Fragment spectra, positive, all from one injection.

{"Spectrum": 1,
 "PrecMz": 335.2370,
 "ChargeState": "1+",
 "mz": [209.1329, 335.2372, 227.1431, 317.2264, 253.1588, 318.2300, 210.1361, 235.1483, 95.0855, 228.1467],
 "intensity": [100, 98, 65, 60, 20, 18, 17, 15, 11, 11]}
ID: Ion formula probably C24H31O+. May be an in-source fragment. Eluted at 242 s.
Peak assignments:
335.2372: C24H31O+ precursor
317.2264: C24H29+
253.1588: C18H21O+
235.1483: C18H19+
227.1431: C16H19O+
209.1329: C16H17+
95.0855: C7H11+

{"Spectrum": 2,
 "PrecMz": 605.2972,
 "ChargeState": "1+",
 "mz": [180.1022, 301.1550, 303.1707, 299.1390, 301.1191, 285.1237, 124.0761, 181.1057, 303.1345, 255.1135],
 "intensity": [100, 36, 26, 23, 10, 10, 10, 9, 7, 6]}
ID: C33H41N4O7+; most likely C33H40N4O7 as [M+H]+. No structure assigned. Likely class: Tetrapyrroles and derivatives. Eluted at 239 s.
Peak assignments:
303.1707: C17H23N2O3+
303.1345: C16H19N2O4+
301.1550: C17H21N2O3+
301.1191: C16H17N2O4+
299.1390: C17H19N2O3+
285.1237: C16H17N2O3+
255.1135: C15H15N2O2+
180.1022: C10H14NO2+
124.0761: C7H10NO+

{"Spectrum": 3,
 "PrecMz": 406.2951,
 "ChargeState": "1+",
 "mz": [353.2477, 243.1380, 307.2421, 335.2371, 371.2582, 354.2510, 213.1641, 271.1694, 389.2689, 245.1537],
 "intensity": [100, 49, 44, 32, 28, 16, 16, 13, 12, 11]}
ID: Ion formula C24H40NO4+; adduct and structure open. Likely class: Steroids and steroid derivatives. Eluted at 241 s.
Peak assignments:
389.2689: C24H37O4+
371.2582: C24H35O3+
353.2477: C24H33O2+
335.2371: C24H31O+
307.2421: C23H31+
245.1537: C16H21O2+
213.1641: C16H21+

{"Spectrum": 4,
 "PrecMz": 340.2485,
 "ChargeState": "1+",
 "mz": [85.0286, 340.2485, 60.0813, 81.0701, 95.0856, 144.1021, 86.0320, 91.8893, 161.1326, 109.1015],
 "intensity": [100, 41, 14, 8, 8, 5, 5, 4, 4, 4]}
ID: [M+H]+ of CAR 12:2, C19H33NO4 (rule-based lipid annotation). Eluted at 245 s.
Peak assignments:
340.2485: C19H34NO4+ precursor
144.1021: C7H14NO2+
95.0856: C7H11+
85.0286: C4H5O2+
81.0701: C6H9+
60.0813: C3H10N+

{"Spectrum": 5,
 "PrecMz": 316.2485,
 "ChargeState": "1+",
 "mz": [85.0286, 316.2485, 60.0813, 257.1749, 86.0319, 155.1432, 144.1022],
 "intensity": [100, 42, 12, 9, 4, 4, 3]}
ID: C17H33NO4, seen as [M+H]+: CAR 10:0. Compound class: acylcarnitine. Eluted at 239 s.
Peak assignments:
316.2485: C17H34NO4+ precursor
257.1749: C14H25O4+
155.1432: C10H19O+
144.1022: C7H14NO2+
85.0286: C4H5O2+
60.0813: C3H10N+

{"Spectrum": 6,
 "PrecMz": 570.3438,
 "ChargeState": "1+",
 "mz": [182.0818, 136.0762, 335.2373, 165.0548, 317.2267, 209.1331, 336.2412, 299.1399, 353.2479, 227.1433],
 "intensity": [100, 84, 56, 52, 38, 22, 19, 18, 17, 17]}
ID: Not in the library, but it fragments like Tyr-aMCA (CC(CCC(=O)NC(Cc1ccc(O)cc1)C(=O)O)C1CCC2C3C(O)C(O)C4CC(O)CCC4(C)C3CCC12C) offset by -2.0157 = -H2. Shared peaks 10, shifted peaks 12. Likely C33H47NO7, observed as [M+H]+. The scaffold is a hypothesis. Eluted at 235 s.
Peak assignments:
353.2479: C24H33O2+
335.2373: C24H31O+
317.2267: C24H29+
227.1433: C16H19O+
209.1331: C16H17+
182.0818: C9H12NO3+
165.0548: C9H9O3+
136.0762: C8H10NO+

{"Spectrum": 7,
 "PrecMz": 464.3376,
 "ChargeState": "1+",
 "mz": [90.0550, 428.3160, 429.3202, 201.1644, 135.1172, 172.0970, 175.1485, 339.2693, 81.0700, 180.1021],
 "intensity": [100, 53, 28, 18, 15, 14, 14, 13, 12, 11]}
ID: C27H46NO5+; most likely C27H45NO5 as [M+H]+. No structure assigned. Likely class: Steroids and steroid derivatives. Eluted at 238 s.
Peak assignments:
428.3160: C27H42NO3+
339.2693: C24H35O+
201.1644: C15H21+
180.1021: C10H14NO2+
175.1485: C13H19+
172.0970: C8H14NO3+
135.1172: C10H15+
90.0550: C3H8NO2+
81.0700: C6H9+

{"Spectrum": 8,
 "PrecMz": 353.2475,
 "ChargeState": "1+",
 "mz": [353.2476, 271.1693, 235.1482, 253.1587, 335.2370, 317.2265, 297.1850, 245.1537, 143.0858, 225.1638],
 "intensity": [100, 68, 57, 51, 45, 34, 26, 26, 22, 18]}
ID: Ion formula C24H33O2+; adduct and structure open. May be an in-source fragment. Eluted at 240 s.
Peak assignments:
353.2476: C24H33O2+ precursor
335.2370: C24H31O+
317.2265: C24H29+
297.1850: C20H25O2+
271.1693: C18H23O2+
253.1587: C18H21O+
245.1537: C16H21O2+
235.1482: C18H19+
225.1638: C17H21+
143.0858: C11H11+

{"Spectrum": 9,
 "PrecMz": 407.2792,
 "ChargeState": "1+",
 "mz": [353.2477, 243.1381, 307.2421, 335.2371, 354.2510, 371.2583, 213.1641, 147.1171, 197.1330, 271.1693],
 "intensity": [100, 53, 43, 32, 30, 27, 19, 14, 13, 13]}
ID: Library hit: 3-alpha-7-beta-12-keto; C24H38O5; [M+H]+; CC(CCC(=O)O)C1CCC2C3C(O)CC4CC(O)CCC4(C)C3CC(=O)C12C. (Lipids and lipid-like molecules > Steroids and steroid derivatives). Eluted at 241 s.
Peak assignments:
371.2583: C24H35O3+
353.2477: C24H33O2+
335.2371: C24H31O+
307.2421: C23H31+
213.1641: C16H21+
197.1330: C15H17+
147.1171: C11H15+

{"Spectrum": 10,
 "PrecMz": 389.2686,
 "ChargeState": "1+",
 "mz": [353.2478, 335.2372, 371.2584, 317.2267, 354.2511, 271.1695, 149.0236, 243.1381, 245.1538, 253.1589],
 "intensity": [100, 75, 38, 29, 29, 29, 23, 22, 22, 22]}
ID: Ion formula C24H37O4+; adduct and structure open. Eluted at 241 s.
Peak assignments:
371.2584: C24H35O3+
353.2478: C24H33O2+
335.2372: C24H31O+
317.2267: C24H29+
271.1695: C18H23O2+
245.1538: C16H21O2+
243.1381: C16H19O2+
149.0236: C8H5O3+

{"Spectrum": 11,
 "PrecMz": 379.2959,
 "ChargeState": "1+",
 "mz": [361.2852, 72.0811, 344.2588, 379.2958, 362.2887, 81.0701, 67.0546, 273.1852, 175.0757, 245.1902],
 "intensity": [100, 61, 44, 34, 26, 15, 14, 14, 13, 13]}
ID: C22H39N2O3+; most likely C22H38N2O3 as [M+H]+. No structure assigned. Eluted at 234 s.
Peak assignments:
379.2958: C22H39N2O3+ precursor
361.2852: C22H37N2O2+
344.2588: C22H34NO2+
245.1902: C17H25O+
175.0757: C11H11O2+
81.0701: C6H9+
72.0811: C4H10N+
67.0546: C5H7+

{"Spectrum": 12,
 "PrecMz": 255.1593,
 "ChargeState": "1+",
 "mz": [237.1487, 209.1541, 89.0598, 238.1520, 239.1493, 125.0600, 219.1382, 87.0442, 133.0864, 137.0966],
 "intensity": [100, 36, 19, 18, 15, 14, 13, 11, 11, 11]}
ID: C14H23O4+; most likely C14H22O4 as [M+H]+. No structure assigned. Eluted at 234 s.
Peak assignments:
237.1487: C14H21O3+
219.1382: C14H19O2+
209.1541: C13H21O2+
137.0966: C9H13O+
125.0600: C7H9O2+
87.0442: C4H7O2+

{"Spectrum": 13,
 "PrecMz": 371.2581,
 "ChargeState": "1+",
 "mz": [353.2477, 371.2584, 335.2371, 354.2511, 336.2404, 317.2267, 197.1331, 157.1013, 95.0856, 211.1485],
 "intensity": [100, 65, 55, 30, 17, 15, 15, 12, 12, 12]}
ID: Ion formula C24H35O3+; adduct and structure open. Likely class: Steroids and steroid derivatives. May be an in-source fragment. Eluted at 240 s.
Peak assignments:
371.2584: C24H35O3+ precursor
353.2477: C24H33O2+
335.2371: C24H31O+
317.2267: C24H29+
211.1485: C16H19+
197.1331: C15H17+
157.1013: C12H13+
95.0856: C7H11+

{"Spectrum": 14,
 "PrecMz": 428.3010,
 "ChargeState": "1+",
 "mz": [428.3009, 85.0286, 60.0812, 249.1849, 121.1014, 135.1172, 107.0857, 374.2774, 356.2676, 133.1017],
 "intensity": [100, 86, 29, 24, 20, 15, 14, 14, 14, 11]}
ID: Lipid: CAR 16:2;O2 (C23H41NO6, [M+H]+). Eluted at 239 s.
Peak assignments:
428.3009: C23H42NO6+ precursor
249.1849: C16H25O2+
135.1172: C10H15+
133.1017: C10H13+
121.1014: C9H13+
107.0857: C8H11+
85.0286: C4H5O2+
60.0812: C3H10N+

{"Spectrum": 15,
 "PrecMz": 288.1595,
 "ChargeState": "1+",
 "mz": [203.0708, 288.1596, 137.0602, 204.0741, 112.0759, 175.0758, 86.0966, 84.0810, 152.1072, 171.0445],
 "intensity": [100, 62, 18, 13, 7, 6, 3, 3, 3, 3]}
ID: Ion formula C17H22NO3+; adduct and structure open. Likely class: Phenols. Eluted at 242 s.
Peak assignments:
288.1596: C17H22NO3+ precursor
203.0708: C12H11O3+
175.0758: C11H11O2+
137.0602: C8H9O2+
112.0759: C6H10NO+

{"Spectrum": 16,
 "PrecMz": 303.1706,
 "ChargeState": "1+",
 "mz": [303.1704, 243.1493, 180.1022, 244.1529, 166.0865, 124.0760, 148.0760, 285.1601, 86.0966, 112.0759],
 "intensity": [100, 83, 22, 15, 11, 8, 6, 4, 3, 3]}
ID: Ion formula C17H23N2O3+; adduct and structure open. Likely class: Tetrapyrroles and derivatives. Eluted at 237 s.
Peak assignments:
303.1704: C17H23N2O3+ precursor
285.1601: C17H21N2O2+
243.1493: C15H19N2O+
180.1022: C10H14NO2+
166.0865: C9H12NO2+
148.0760: C9H10NO+
124.0760: C7H10NO+
112.0759: C6H10NO+
86.0966: C5H12N+

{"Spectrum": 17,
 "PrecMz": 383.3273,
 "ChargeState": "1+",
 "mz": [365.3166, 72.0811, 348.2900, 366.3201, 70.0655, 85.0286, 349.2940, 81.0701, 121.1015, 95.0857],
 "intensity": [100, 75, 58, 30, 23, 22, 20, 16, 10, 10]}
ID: C22H43N2O3+; most likely C22H42N2O3 as [M+H]+. No structure assigned. Eluted at 236 s.
Peak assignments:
365.3166: C22H41N2O2+
348.2900: C22H38NO2+
121.1015: C9H13+
95.0857: C7H11+
85.0286: C4H5O2+
81.0701: C6H9+
72.0811: C4H10N+
70.0655: C4H8N+

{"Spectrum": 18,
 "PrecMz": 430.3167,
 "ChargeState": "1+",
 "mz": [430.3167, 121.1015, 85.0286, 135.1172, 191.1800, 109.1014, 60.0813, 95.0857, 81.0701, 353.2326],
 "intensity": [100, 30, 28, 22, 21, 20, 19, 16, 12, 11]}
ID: acylcarnitine; CAR 16:1;O2; C23H43NO6; [M+H]+. Eluted at 245 s.
Peak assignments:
430.3167: C23H44NO6+ precursor
353.2326: C20H33O5+
191.1800: C14H23+
135.1172: C10H15+
121.1015: C9H13+
109.1014: C8H13+
95.0857: C7H11+
85.0286: C4H5O2+
81.0701: C6H9+
60.0813: C3H10N+

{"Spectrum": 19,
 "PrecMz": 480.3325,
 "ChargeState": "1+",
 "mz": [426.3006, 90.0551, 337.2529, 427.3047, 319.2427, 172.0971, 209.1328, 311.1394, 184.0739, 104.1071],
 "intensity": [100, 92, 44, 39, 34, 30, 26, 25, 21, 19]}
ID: [M+H]+ of C27H45NO6: Ala-CA, CC(NC(=O)CCC(C)C1CCC2C3C(O)CC4CC(O)CCC4(C)C3CC(O)C12C)C(=O)O, or an isomer much like it. Likely class: Steroids and steroid derivatives. Eluted at 235 s.
Candidates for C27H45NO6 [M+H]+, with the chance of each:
Ala-CA, CC(NC(=O)CCC(C)C1CCC2C3C(O)CC4CC(O)CCC4(C)C3CC(O)C12C)C(=O)O 15%
CC(CCC(=O)NCCC(=O)O)C1CCC2C3C(O)CC4CC(O)CCC4(C)C3CC(O)C12C 3%
something else 82%
Peak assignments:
426.3006: C27H40NO3+
337.2529: C24H33O+
319.2427: C24H31+
209.1328: C16H17+
184.0739: C9H12O4+•
172.0971: C8H14NO3+
104.1071: C5H14NO+
90.0551: C3H8NO2+

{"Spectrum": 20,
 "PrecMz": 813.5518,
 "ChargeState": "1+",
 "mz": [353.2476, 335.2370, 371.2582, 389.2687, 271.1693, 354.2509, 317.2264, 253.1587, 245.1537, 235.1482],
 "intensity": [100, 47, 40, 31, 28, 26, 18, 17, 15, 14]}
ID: Ion formula C48H77O10+; adduct and structure open. Likely class: Steroids and steroid derivatives. Eluted at 242 s.
Peak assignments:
389.2687: C24H37O4+
371.2582: C24H35O3+
353.2476: C24H33O2+
335.2370: C24H31O+
317.2264: C24H29+
271.1693: C18H23O2+
253.1587: C18H21O+
245.1537: C16H21O2+
235.1482: C18H19+

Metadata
Sample origin: Homo sapiens
Mass spectrometer: Q Exactive
Study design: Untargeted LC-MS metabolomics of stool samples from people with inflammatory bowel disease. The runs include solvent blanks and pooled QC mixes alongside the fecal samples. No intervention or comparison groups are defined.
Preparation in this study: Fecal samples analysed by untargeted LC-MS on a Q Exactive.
Clinical group: inflammatory bowel disease
Material: feces
Study: IBD Stool Samples Metabolomics
Repository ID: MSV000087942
